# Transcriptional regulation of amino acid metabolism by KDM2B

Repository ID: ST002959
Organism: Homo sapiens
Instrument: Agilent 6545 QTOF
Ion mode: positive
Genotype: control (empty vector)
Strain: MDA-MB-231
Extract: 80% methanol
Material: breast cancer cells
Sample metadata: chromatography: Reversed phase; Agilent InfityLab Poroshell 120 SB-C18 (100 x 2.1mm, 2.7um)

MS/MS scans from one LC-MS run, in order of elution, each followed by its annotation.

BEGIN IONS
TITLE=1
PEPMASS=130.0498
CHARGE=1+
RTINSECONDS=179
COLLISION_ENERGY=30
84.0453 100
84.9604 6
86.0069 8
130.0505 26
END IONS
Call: The ion is C5H8NO3+. Class: Carboxylic acids and derivatives. (p = 0.99).
Assigned peaks: 84.0453 = C4H6NO+ (CH2O2 lost) | 130.0505 = C5H8NO3+ (precursor)
Candidates, with the chance of each: glutamic acid, NC(CCC(=O)O)C(=O)O as [M+H-H2O]+, p=0.30 | Pyroglutamic acid, O=C1CCC(C(=O)O)N1 as [M+H]+, p=0.18 | 4-hydroxy-2,3-dihydro-1H-pyrrole-2-carboxylic acid, O=C(O)C1CC(O)=CN1 as [M+H]+, p=0.06 | 1-formylazetidine-2-carboxylic acid, O=CN1CCC1C(=O)O as [M+H]+, p=0.03 | not listed, p=0.43

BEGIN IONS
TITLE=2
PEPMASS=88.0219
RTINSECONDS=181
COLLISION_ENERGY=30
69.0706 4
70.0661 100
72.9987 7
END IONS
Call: No confident match or formula.

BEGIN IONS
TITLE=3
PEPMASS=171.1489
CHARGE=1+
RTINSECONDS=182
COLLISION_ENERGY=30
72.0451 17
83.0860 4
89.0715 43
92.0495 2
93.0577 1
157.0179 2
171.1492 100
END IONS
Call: The ion is C9H19N2O+. (p = 1.00).
Assigned peaks: 72.0451 = C3H6NO+ (C6H13N lost) | 83.0860 = C6H11+ (C3H8N2O lost) | 89.0715 = C3H9N2O+ (C6H10 lost) | 92.0495 = C6H6N+ (C3H13NO lost) | 171.1492 = C9H19N2O+ (precursor)

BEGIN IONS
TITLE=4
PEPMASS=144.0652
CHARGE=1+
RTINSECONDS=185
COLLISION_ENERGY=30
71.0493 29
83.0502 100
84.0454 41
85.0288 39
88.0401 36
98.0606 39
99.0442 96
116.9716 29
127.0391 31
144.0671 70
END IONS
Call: The ion is C6H10NO3+. (p = 1.00).
Assigned peaks: 71.0493 = C4H7O+ (C2H3NO2 lost) | 83.0502 = C5H7O+ (CH3NO2 lost) | 84.0454 = C4H6NO+ (C2H4O2 lost) | 85.0288 = C4H5O2+ (C2H5NO lost) | 88.0401 = C3H6NO2+ (C3H4O lost) | 98.0606 = C5H8NO+ (CH2O2 lost) | 99.0442 = C5H7O2+ (CH3NO lost) | 127.0391 = C6H7O3+ (NH3 lost) | 144.0671 = C6H10NO3+ (precursor)

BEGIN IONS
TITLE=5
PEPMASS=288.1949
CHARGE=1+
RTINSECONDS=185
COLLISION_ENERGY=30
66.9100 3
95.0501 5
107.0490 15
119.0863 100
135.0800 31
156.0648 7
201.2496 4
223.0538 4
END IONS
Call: Ion C18H26NO2+, likely [M+NH4]+ of C18H22O2; structure open. Class: Benzene and substituted derivatives. (p = 0.97).
Assigned peaks: 95.0501 = C6H7O+ (C12H19NO lost) | 107.0490 = C7H7O+ (C11H19NO lost) | 119.0863 = C9H11+ (C9H15NO2 lost) | 135.0800 = C9H11O+ (C9H15NO lost)
Candidates for C18H22O2 [M+NH4]+, with the chance of each: Dicumyl peroxide, CC(C)(OOC(C)(C)c1ccccc1)c1ccccc1, p=0.10 | not listed, p=0.90

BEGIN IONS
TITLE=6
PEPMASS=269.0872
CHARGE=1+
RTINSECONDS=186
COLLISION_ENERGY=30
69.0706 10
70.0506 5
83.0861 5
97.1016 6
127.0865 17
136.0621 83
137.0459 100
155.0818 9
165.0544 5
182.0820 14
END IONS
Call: Ion C10H13N4O5+, likely [M+H]+ of C10H12N4O5; structure open. (p = 0.96).
Assigned peaks: 69.0706 = C5H9+ | 83.0861 = C6H11+ (C4H2N4O5 lost) | 97.1016 = C7H13+ (C3N4O5 lost) | 127.0865 = C6H11N2O+ (C4H2N2O4 lost) | 137.0459 = C5H5N4O+ (C5H8O4 lost) | 155.0818 = C7H11N2O2+ (C3H2N2O3 lost) | 182.0820 = C9H12NO3+ (CHN3O2 lost)
Candidates for C10H12N4O5 [M+H]+, with the chance of each: Inosine, O=c1nc[nH]c2c1ncn2C1OC(CO)C(O)C1O, p=0.40 | Allopurinol riboside, OCC1OC(n2ncc3c(O)ncnc32)C(O)C1O, p=0.14 | not listed, p=0.46

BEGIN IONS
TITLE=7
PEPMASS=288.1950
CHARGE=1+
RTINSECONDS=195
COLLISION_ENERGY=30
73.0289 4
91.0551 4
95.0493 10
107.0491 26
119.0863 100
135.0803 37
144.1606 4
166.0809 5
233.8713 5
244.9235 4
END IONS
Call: The ion is C18H26NO2+. Class: Benzene and substituted derivatives. (p = 1.00).
Assigned peaks: 91.0551 = C7H7+ (C11H19NO2 lost) | 95.0493 = C6H7O+ (C12H19NO lost) | 107.0491 = C7H7O+ (C11H19NO lost) | 119.0863 = C9H11+ (C9H15NO2 lost) | 135.0803 = C9H11O+ (C9H15NO lost)

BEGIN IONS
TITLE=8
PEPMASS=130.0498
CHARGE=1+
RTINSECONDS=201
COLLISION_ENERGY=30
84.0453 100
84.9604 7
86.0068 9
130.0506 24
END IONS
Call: The ion is C5H8NO3+. Class: Carboxylic acids and derivatives. (p = 0.99).
Assigned peaks: 84.0453 = C4H6NO+ (CH2O2 lost) | 130.0506 = C5H8NO3+ (precursor)
Candidates, with the chance of each: glutamic acid, NC(CCC(=O)O)C(=O)O as [M+H-H2O]+, p=0.30 | Pyroglutamic acid, O=C1CCC(C(=O)O)N1 as [M+H]+, p=0.18 | 4-hydroxy-2,3-dihydro-1H-pyrrole-2-carboxylic acid, O=C(O)C1CC(O)=CN1 as [M+H]+, p=0.06 | 1-formylazetidine-2-carboxylic acid, O=CN1CCC1C(=O)O as [M+H]+, p=0.03 | not listed, p=0.43

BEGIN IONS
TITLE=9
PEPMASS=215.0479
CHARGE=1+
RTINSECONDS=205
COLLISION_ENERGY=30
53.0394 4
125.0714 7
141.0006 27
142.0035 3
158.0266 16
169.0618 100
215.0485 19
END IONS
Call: The ion is C8H11N2O3S+. (p = 0.99).
Assigned peaks: 125.0714 = C6H9N2O+ (C2H2O2S lost) | 141.0006 = C6H5O2S+ (C2H6N2O lost) | 158.0266 = C6H8NO2S+ (C2H3NO lost) | 169.0618 = C7H9N2O3+ (CH2S lost) | 215.0485 = C8H11N2O3S+ (precursor)

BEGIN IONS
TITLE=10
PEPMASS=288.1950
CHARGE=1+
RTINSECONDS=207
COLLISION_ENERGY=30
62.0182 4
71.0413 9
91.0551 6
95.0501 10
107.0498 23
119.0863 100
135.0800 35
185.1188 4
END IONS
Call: Ion C18H26NO2+, likely [M+NH4]+ of C18H22O2; structure open. Class: Benzene and substituted derivatives. (p = 0.98).
Assigned peaks: 91.0551 = C7H7+ (C11H19NO2 lost) | 95.0501 = C6H7O+ (C12H19NO lost) | 107.0498 = C7H7O+ (C11H19NO lost) | 119.0863 = C9H11+ (C9H15NO2 lost) | 135.0800 = C9H11O+ (C9H15NO lost)
Candidates for C18H22O2 [M+NH4]+, with the chance of each: Dicumyl peroxide, CC(C)(OOC(C)(C)c1ccccc1)c1ccccc1, p=0.10 | not listed, p=0.90

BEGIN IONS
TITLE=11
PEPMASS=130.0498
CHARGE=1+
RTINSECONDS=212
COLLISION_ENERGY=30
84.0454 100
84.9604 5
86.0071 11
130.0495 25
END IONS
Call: The ion is C5H8NO3+. Class: Carboxylic acids and derivatives. (p = 0.99).
Assigned peaks: 84.0454 = C4H6NO+ (CH2O2 lost) | 130.0495 = C5H8NO3+ (precursor)
Candidates, with the chance of each: glutamic acid, NC(CCC(=O)O)C(=O)O as [M+H-H2O]+, p=0.30 | Pyroglutamic acid, O=C1CCC(C(=O)O)N1 as [M+H]+, p=0.18 | 4-hydroxy-2,3-dihydro-1H-pyrrole-2-carboxylic acid, O=C(O)C1CC(O)=CN1 as [M+H]+, p=0.06 | 1-formylazetidine-2-carboxylic acid, O=CN1CCC1C(=O)O as [M+H]+, p=0.03 | not listed, p=0.43

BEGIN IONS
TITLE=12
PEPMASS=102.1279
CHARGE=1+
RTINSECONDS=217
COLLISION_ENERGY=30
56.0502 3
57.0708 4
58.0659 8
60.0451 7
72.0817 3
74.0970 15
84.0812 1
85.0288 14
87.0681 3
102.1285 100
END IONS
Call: Ion C6H16N+, likely [M+H]+ of C6H15N; structure open. Class: Organonitrogen compounds. (p = 0.97).
Assigned peaks: 57.0708 = C4H9+ (C2H7N lost) | 58.0659 = C3H8N+ (C3H8 lost) | 72.0817 = C4H10N+ (C2H6 lost) | 74.0970 = C4H12N+ (C2H4 lost) | 102.1285 = C6H16N+ (precursor)
Candidates for C6H15N [M+H]+, with the chance of each: Triethylamine, CCN(CC)CC, p=0.52 | hexylamine, CCCCCCN, p=0.05 | not listed, p=0.43

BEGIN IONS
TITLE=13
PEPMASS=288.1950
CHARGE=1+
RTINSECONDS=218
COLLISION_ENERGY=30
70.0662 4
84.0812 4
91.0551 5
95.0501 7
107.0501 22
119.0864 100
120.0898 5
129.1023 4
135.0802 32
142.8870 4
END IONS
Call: Ion C18H26NO2+, likely [M+NH4]+ of C18H22O2; structure open. Class: Benzene and substituted derivatives. (p = 0.98).
Assigned peaks: 91.0551 = C7H7+ (C11H19NO2 lost) | 95.0501 = C6H7O+ (C12H19NO lost) | 107.0501 = C7H7O+ (C11H19NO lost) | 119.0864 = C9H11+ (C9H15NO2 lost) | 135.0802 = C9H11O+ (C9H15NO lost)
Candidates for C18H22O2 [M+NH4]+, with the chance of each: Dicumyl peroxide, CC(C)(OOC(C)(C)c1ccccc1)c1ccccc1, p=0.10 | not listed, p=0.90

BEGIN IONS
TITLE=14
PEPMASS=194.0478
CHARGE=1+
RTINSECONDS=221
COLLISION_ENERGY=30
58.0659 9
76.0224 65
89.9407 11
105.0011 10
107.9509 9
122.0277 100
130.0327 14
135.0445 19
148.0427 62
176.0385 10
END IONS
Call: Ion C6H12NO4S+, likely [M+H]+ of C6H11NO4S; structure open. Class: Carboxylic acids and derivatives. (p = 0.99).
Assigned peaks: 58.0659 = C3H8N+ (C3H4O4S lost) | 76.0224 = C2H6NS+ (C4H6O4 lost) | 105.0011 = C3H5O2S+ (C3H7NO2 lost) | 122.0277 = C3H8NO2S+ (C3H4O2 lost) | 130.0327 = C5H8NOS+ (CH2O2 + H2O lost) | 148.0427 = C5H10NO2S+ (CH2O2 lost) | 176.0385 = C6H10NO3S+ (H2O lost)
Candidates for C6H11NO4S [M+H]+, with the chance of each: Lactoylcysteine, CC(O)C(=O)NC(CS)C(=O)O, p=0.44 | O=C(CCO)NC(CS)C(=O)O, p=0.07 | not listed, p=0.49

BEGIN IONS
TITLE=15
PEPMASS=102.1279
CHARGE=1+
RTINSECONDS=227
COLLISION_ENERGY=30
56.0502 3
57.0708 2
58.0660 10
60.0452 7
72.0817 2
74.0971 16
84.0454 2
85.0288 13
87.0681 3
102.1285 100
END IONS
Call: Ion C6H16N+, likely [M+H]+ of C6H15N; structure open. (p = 0.98).
Assigned peaks: 57.0708 = C4H9+ (C2H7N lost) | 58.0660 = C3H8N+ (C3H8 lost) | 72.0817 = C4H10N+ (C2H6 lost) | 74.0971 = C4H12N+ (C2H4 lost) | 102.1285 = C6H16N+ (precursor)
Candidates for C6H15N [M+H]+, with the chance of each: Triethylamine, CCN(CC)CC, p=0.52 | hexylamine, CCCCCCN, p=0.05 | not listed, p=0.43

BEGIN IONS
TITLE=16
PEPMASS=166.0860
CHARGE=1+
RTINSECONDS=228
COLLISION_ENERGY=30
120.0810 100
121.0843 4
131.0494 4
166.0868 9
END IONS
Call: Phenylalanine, C9H11NO2, [M+H]+, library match (level 2). SMILES NC(Cc1ccccc1)C(=O)O.
Assigned peaks: 120.0810 = C8H10N+ (CH2O2 lost) | 131.0494 = C9H7O+ (H2O + NH3 lost) | 166.0868 = C9H12NO2+ (precursor)

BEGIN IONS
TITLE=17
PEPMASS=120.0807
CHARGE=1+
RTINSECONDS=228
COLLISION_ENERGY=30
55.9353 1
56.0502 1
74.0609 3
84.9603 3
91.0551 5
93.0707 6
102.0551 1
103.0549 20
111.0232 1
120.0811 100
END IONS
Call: The ion is C8H10N+. May be an in-source fragment. (p = 1.00).
Assigned peaks: 56.0502 = C3H6N+ (C5H4 lost) | 91.0551 = C7H7+ (CH3N lost) | 93.0707 = C7H9+ (HCN lost) | 103.0549 = C8H7+ (NH3 lost) | 120.0811 = C8H10N+ (precursor)

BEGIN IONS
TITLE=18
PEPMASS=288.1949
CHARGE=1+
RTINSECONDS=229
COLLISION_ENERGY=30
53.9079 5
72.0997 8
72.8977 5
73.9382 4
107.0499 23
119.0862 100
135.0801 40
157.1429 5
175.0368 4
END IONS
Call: Ion C18H26NO2+, likely [M+NH4]+ of C18H22O2; structure open. (p = 0.95).
Assigned peaks: 107.0499 = C7H7O+ (C11H19NO lost) | 119.0862 = C9H11+ (C9H15NO2 lost) | 135.0801 = C9H11O+ (C9H15NO lost)
Candidates for C18H22O2 [M+NH4]+, with the chance of each: Dicumyl peroxide, CC(C)(OOC(C)(C)c1ccccc1)c1ccccc1, p=0.10 | not listed, p=0.90

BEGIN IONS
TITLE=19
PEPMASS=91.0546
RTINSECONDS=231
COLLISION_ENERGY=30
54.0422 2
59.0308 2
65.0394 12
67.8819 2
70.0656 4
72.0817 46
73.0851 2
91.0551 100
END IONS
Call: Unassigned.

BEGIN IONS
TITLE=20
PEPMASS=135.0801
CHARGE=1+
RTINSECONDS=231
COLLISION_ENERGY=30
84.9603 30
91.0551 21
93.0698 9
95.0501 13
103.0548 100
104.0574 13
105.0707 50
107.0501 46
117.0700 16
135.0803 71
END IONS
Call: The ion is C9H11O+. (p = 1.00).
Assigned peaks: 91.0551 = C7H7+ (C2H4O lost) | 93.0698 = C7H9+ (C2H2O lost) | 95.0501 = C6H7O+ (C3H4 lost) | 103.0548 = C8H7+ (CH4O lost) | 105.0707 = C8H9+ (CH2O lost) | 107.0501 = C7H7O+ (C2H4 lost) | 117.0700 = C9H9+ (H2O lost) | 135.0803 = C9H11O+ (precursor)

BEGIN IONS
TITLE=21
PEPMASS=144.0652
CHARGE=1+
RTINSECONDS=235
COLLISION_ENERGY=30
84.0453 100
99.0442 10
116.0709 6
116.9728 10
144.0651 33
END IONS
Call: The ion is C6H10NO3+. (p = 1.00).
Assigned peaks: 84.0453 = C4H6NO+ (C2H4O2 lost) | 99.0442 = C5H7O2+ (CH3NO lost) | 116.0709 = C5H10NO2+ (CO lost) | 144.0651 = C6H10NO3+ (precursor)
Candidates, with the chance of each: Methyl L-pyroglutamate, COC(=O)C1CCC(O)=N1 as [M+H]+, p=0.06 | methyl glutamate, COC(=O)C(N)CCC(=O)O as [M+H-H2O]+, p=0.06 | Glutamic acid gamma methyl ester, COC(=O)CCC(N)C(=O)O as [M+H-H2O]+, p=0.06 | not listed, p=0.82

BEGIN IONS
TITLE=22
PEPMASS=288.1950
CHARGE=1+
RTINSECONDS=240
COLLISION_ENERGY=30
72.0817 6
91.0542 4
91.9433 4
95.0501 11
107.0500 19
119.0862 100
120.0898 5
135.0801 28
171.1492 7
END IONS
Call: Ion C18H26NO2+, likely [M+NH4]+ of C18H22O2; structure open. Class: Benzene and substituted derivatives. (p = 0.98).
Assigned peaks: 91.0542 = C7H7+ (C11H19NO2 lost) | 95.0501 = C6H7O+ (C12H19NO lost) | 107.0500 = C7H7O+ (C11H19NO lost) | 119.0862 = C9H11+ (C9H15NO2 lost) | 135.0801 = C9H11O+ (C9H15NO lost)
Candidates for C18H22O2 [M+NH4]+, with the chance of each: Dicumyl peroxide, CC(C)(OOC(C)(C)c1ccccc1)c1ccccc1, p=0.10 | not listed, p=0.90

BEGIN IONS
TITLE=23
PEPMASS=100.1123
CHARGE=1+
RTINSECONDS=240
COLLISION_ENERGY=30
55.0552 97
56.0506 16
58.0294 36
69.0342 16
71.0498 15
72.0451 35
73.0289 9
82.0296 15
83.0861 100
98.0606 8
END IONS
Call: Ion C6H14N+, likely [M+H]+ of C6H13N; structure open. (p = 0.95).
Assigned peaks: 55.0552 = C4H7+ (C2H7N lost) | 56.0506 = C3H6N+ (C3H8 lost) | 83.0861 = C6H11+ (NH3 lost)
Candidates for C6H13N [M+H]+, with the chance of each: Cyclohexylamine, NC1CCCCC1, p=0.27 | not listed, p=0.73

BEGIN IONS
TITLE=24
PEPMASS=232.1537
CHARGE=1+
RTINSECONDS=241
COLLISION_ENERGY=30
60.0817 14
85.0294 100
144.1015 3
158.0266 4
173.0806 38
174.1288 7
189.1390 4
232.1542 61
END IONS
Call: acylcarnitine; CAR 4:0; C11H21NO4; [M+H]+.
Assigned peaks: 60.0817 = C3H10N+ (C8H12O4 lost) | 85.0294 = C4H5O2+ (C7H17NO2 lost) | 173.0806 = C8H13O4+ (C3H9N lost) | 232.1542 = C11H22NO4+ (precursor)

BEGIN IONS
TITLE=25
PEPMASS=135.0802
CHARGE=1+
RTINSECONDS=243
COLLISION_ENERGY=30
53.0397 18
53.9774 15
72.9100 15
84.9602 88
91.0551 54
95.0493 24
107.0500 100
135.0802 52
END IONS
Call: The ion is C9H11O+. (p = 1.00).
Assigned peaks: 53.0397 = C4H5+ (C5H6O lost) | 91.0551 = C7H7+ (C2H4O lost) | 95.0493 = C6H7O+ (C3H4 lost) | 107.0500 = C7H7O+ (C2H4 lost) | 135.0802 = C9H11O+ (precursor)

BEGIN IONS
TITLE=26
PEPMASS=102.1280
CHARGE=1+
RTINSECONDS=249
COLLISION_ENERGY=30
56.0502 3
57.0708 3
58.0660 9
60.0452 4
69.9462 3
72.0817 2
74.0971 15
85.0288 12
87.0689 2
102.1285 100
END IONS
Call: Ion C6H16N+, likely [M+H]+ of C6H15N; structure open. Class: Organonitrogen compounds. (p = 0.98).
Assigned peaks: 57.0708 = C4H9+ (C2H7N lost) | 58.0660 = C3H8N+ (C3H8 lost) | 72.0817 = C4H10N+ (C2H6 lost) | 74.0971 = C4H12N+ (C2H4 lost) | 102.1285 = C6H16N+ (precursor)
Candidates for C6H15N [M+H]+, with the chance of each: Triethylamine, CCN(CC)CC, p=0.52 | hexylamine, CCCCCCN, p=0.05 | not listed, p=0.43

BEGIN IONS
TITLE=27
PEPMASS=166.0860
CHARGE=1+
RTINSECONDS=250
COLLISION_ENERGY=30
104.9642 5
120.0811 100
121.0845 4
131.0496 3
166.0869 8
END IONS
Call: The ion is C9H12NO2+. Class: Carboxylic acids and derivatives. May be an in-source fragment. (p = 1.00).
Assigned peaks: 120.0811 = C8H10N+ (CH2O2 lost) | 166.0869 = C9H12NO2+ (precursor)

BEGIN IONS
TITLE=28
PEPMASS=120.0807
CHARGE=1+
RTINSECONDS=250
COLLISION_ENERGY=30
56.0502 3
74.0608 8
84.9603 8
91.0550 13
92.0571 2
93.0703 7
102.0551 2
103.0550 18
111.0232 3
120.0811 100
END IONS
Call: The ion is C8H10N+. May be an in-source fragment. (p = 1.00).
Assigned peaks: 56.0502 = C3H6N+ (C5H4 lost) | 91.0550 = C7H7+ (CH3N lost) | 93.0703 = C7H9+ (HCN lost) | 103.0550 = C8H7+ (NH3 lost) | 120.0811 = C8H10N+ (precursor)

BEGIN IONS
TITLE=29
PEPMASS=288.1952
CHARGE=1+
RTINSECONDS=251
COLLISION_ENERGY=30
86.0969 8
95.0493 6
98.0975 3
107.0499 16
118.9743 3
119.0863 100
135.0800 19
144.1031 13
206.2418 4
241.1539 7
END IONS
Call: Ion C18H26NO2+, likely [M+NH4]+ of C18H22O2; structure open. (p = 0.95).
Assigned peaks: 95.0493 = C6H7O+ (C12H19NO lost) | 107.0499 = C7H7O+ (C11H19NO lost) | 119.0863 = C9H11+ (C9H15NO2 lost) | 135.0800 = C9H11O+ (C9H15NO lost)
Candidates for C18H22O2 [M+NH4]+, with the chance of each: Dicumyl peroxide, CC(C)(OOC(C)(C)c1ccccc1)c1ccccc1, p=0.10 | not listed, p=0.90

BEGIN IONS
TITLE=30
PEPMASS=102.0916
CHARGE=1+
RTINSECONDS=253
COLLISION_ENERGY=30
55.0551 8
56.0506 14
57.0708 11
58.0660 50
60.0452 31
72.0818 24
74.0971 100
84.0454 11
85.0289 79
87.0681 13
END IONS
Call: The ion is C5H12NO+. (p = 0.93).
Assigned peaks: 55.0551 = C4H7+ (CH5NO lost) | 56.0506 = C3H6N+ (C2H6O lost) | 57.0708 = C4H9+ (CH3NO lost) | 58.0660 = C3H8N+ (C2H4O lost) | 60.0452 = C2H6NO+ (C3H6 lost) | 72.0818 = C4H10N+ (CH2O lost) | 74.0971 = C4H12N+ (CO lost)

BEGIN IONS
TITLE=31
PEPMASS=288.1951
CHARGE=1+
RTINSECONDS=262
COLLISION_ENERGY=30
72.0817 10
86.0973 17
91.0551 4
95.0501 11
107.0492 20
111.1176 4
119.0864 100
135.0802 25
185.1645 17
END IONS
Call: Ion C18H26NO2+, likely [M+NH4]+ of C18H22O2; structure open. Class: Benzene and substituted derivatives. (p = 0.95).
Assigned peaks: 95.0501 = C6H7O+ (C12H19NO lost) | 107.0492 = C7H7O+ (C11H19NO lost) | 119.0864 = C9H11+ (C9H15NO2 lost) | 135.0802 = C9H11O+ (C9H15NO lost)
Candidates for C18H22O2 [M+NH4]+, with the chance of each: Dicumyl peroxide, CC(C)(OOC(C)(C)c1ccccc1)c1ccccc1, p=0.10 | not listed, p=0.90

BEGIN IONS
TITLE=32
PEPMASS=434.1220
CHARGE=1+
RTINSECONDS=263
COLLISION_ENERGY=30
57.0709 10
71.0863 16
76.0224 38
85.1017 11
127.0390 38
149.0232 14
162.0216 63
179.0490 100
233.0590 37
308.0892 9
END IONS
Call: Ion C16H24N3O9S+, likely [M+H]+ of C16H23N3O9S; structure open. Class: Carboxylic acids and derivatives. (p = 0.97).
Assigned peaks: 57.0709 = C4H9+ | 71.0863 = C5H11+ | 76.0224 = C2H6NS+ | 85.1017 = C6H13+ | 127.0390 = C6H7O3+ | 149.0232 = C8H5O3+ | 308.0892 = C13H14N3O6+ (C3H10O3S lost)

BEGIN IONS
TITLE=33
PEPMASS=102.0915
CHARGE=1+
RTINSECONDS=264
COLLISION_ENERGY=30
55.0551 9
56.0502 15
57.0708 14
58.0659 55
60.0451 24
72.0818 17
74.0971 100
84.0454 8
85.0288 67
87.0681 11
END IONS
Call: The ion is C5H12NO+. (p = 0.93).
Assigned peaks: 55.0551 = C4H7+ (CH5NO lost) | 56.0502 = C3H6N+ (C2H6O lost) | 57.0708 = C4H9+ (CH3NO lost) | 58.0659 = C3H8N+ (C2H4O lost) | 60.0451 = C2H6NO+ (C3H6 lost) | 72.0818 = C4H10N+ (CH2O lost) | 74.0971 = C4H12N+ (CO lost)

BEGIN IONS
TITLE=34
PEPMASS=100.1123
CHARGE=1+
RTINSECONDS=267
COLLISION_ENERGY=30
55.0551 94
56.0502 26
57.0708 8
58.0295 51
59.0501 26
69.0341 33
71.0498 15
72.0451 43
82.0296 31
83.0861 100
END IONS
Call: Ion C6H14N+, likely [M+H]+ of C6H13N; structure open. (p = 0.96).
Assigned peaks: 55.0551 = C4H7+ (C2H7N lost) | 56.0502 = C3H6N+ (C3H8 lost) | 57.0708 = C4H9+ (C2H5N lost) | 83.0861 = C6H11+ (NH3 lost)
Candidates for C6H13N [M+H]+, with the chance of each: Cyclohexylamine, NC1CCCCC1, p=0.27 | not listed, p=0.73

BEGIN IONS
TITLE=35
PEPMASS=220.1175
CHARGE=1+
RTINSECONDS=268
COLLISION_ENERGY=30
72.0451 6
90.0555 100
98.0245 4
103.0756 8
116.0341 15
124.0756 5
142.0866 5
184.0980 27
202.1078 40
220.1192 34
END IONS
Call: pantothenic acid, C9H17NO5, [M+H]+, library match (level 2). SMILES CC(C)(CO)C(O)C(=O)NCCC(=O)O.
Assigned peaks: 72.0451 = C3H6NO+ (C6H12O4 lost) | 90.0555 = C3H8NO2+ (C6H10O3 lost) | 98.0245 = C4H4NO2+ (C5H14O3 lost) | 103.0756 = C5H11O2+ (*C(O)C(C)(C)CO) | 116.0341 = C4H6NO3+ (*C(=O)NCCC(=O)O) | 124.0756 = C7H10NO+ (C2H8O4 lost) | 142.0866 = C7H12NO2+ (C2H6O3 lost) | 184.0980 = C9H14NO3+ (2 H2O lost) | 202.1078 = C9H16NO4+ (H2O lost) | 220.1192 = C9H18NO5+ (precursor)

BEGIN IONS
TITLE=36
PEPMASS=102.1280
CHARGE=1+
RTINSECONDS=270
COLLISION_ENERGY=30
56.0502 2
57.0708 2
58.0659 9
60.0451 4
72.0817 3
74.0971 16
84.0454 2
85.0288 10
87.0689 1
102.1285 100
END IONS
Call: Ion C6H16N+, likely [M+H]+ of C6H15N; structure open. Class: Organonitrogen compounds. (p = 0.98).
Assigned peaks: 57.0708 = C4H9+ (C2H7N lost) | 58.0659 = C3H8N+ (C3H8 lost) | 72.0817 = C4H10N+ (C2H6 lost) | 74.0971 = C4H12N+ (C2H4 lost) | 102.1285 = C6H16N+ (precursor)
Candidates for C6H15N [M+H]+, with the chance of each: Triethylamine, CCN(CC)CC, p=0.52 | hexylamine, CCCCCCN, p=0.05 | not listed, p=0.43

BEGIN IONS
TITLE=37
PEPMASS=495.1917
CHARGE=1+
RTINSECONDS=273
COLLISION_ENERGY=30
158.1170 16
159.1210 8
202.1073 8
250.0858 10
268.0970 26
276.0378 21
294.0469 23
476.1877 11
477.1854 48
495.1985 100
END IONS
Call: Unassigned.

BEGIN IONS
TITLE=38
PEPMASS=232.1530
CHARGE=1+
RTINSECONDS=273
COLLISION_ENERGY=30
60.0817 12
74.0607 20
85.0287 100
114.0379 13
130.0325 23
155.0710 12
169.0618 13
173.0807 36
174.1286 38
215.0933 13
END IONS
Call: CAR 4:0, C11H21NO4, [M+H]+; acylcarnitine by its class-specific fragments.
Assigned peaks: 60.0817 = C3H10N+ (C8H12O4 lost) | 74.0607 = C3H8NO+ (C8H14O3 lost) | 85.0287 = C4H5O2+ (C7H17NO2 lost) | 155.0710 = C8H11O3+ (C3H11NO lost) | 173.0807 = C8H13O4+ (C3H9N lost)
